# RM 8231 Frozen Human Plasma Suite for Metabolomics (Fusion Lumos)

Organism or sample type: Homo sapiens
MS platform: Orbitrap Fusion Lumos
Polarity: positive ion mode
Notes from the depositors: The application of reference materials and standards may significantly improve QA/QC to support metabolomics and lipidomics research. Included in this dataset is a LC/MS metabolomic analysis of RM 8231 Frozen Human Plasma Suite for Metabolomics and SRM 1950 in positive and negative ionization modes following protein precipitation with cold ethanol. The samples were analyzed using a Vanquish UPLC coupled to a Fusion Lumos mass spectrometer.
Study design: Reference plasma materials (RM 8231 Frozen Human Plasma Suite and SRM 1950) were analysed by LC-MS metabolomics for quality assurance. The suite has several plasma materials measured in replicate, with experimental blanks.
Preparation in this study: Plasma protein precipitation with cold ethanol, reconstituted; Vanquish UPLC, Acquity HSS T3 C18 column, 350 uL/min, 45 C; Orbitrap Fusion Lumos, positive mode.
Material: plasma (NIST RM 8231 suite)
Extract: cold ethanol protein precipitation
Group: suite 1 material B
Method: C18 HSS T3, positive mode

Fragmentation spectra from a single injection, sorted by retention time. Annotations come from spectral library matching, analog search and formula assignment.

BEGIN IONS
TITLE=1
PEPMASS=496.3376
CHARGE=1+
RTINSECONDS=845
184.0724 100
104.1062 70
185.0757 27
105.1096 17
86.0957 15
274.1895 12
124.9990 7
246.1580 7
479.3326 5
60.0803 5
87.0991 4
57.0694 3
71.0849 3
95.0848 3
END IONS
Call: Assigned ions: 184.0724 C5H15NO4P+, 124.9990 C2H6O4P+, 104.1062 C5H14NO+, 86.0957 C5H12N+. lysophosphatidylcholine; LPC 16:0; C24H50NO7P; [M+H]+. The spectrum gives chain length, not branching or attachment site.

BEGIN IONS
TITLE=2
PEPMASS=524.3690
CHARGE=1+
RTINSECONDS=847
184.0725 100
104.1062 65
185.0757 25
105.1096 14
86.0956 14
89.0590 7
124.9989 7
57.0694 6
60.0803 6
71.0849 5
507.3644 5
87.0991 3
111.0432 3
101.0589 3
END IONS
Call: LPC 18:0, C26H54NO7P, [M+H]+; lysophosphatidylcholine by its class-specific fragments.

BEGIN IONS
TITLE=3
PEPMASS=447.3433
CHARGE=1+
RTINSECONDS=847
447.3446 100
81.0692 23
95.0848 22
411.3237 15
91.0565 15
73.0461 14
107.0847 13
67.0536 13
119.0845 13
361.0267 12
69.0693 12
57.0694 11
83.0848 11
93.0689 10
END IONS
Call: Fragment formulas: 411.3237 C28H43O2+, 107.0847 C8H11+, 95.0848 C7H11+, 81.0692 C6H9+. Ion formula C28H47O4+; adduct and structure open. (p = 0.97)

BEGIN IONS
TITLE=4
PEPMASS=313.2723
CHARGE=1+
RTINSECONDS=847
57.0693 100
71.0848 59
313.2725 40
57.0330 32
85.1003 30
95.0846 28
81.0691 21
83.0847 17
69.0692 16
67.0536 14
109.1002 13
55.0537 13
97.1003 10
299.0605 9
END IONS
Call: Ion formula C19H37O3+; adduct and structure open. Class: Glycerolipids. (p = 1.00)

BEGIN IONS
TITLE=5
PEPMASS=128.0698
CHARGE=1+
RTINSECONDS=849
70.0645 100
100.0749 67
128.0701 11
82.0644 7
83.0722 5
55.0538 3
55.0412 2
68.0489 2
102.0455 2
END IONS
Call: Assigned ions: 100.0749 C5H10NO+, 82.0644 C5H8N+, 70.0645 C4H8N+. Ion formula C6H10NO2+; adduct and structure open. (p = 0.99).
Chance of each structure for C6H9NO2 [M+H]+: 5,6,7,7a-tetrahydro-3H-pyrrolo[1,2-c][1,3]oxazol-1-one, O=C1OCN2CCCC12 (0.21) | something else (0.79)

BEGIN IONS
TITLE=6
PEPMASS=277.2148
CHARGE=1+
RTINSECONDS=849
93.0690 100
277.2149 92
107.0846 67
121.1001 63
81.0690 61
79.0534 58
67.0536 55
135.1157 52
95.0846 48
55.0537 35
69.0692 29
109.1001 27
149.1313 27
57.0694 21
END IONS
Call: Ion formula C18H29O2+; adduct and structure open. (p = 1.00)

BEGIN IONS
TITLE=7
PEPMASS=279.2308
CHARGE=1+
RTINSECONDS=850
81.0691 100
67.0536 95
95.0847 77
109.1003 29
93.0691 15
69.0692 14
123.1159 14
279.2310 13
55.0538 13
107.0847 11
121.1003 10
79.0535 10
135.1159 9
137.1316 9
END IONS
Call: Main product ions: 95.0847 C7H11+, 81.0691 C6H9+, 67.0536 C5H7+. Ion formula C18H31O2+; adduct and structure open. Class: Fatty Acyls. (p = 1.00)

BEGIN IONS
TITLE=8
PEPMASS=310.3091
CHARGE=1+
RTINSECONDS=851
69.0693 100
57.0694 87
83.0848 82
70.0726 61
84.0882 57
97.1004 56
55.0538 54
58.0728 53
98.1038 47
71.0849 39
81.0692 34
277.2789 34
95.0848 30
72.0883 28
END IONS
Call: Ion formula C20H40NO+; adduct and structure open. (p = 0.90)

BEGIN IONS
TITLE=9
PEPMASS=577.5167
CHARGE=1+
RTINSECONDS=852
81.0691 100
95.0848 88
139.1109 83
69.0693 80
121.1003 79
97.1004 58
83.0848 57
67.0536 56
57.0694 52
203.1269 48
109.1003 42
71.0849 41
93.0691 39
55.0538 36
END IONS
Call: Ion formula C37H69O4+; adduct and structure open. (p = 0.96)

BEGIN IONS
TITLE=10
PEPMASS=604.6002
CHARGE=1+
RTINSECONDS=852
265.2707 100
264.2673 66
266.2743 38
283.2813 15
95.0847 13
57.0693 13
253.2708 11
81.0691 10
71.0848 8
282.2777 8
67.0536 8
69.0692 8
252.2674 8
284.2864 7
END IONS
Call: Fragments are those of a ceramide. Mass fits Cer 18:1;O2/22:0, C40H79NO3, as [M+H-H2O]+. Double-bond positions are not determined.

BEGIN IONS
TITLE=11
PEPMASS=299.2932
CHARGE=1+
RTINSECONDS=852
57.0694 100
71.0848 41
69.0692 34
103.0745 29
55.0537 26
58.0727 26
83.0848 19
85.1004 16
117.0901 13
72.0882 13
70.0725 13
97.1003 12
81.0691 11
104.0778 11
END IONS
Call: C19H39O2+; most likely C19H38O2 as [M+H]+. No structure assigned. Class: Fatty Acyls. (p = 1.00)

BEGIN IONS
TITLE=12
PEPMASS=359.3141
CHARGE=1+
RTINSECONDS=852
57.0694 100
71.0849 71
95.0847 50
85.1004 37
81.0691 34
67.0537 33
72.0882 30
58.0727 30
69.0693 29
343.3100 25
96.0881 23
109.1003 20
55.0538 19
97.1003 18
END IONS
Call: C21H42O4, [M+H]+: MG 18:0 or an isomer (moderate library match).
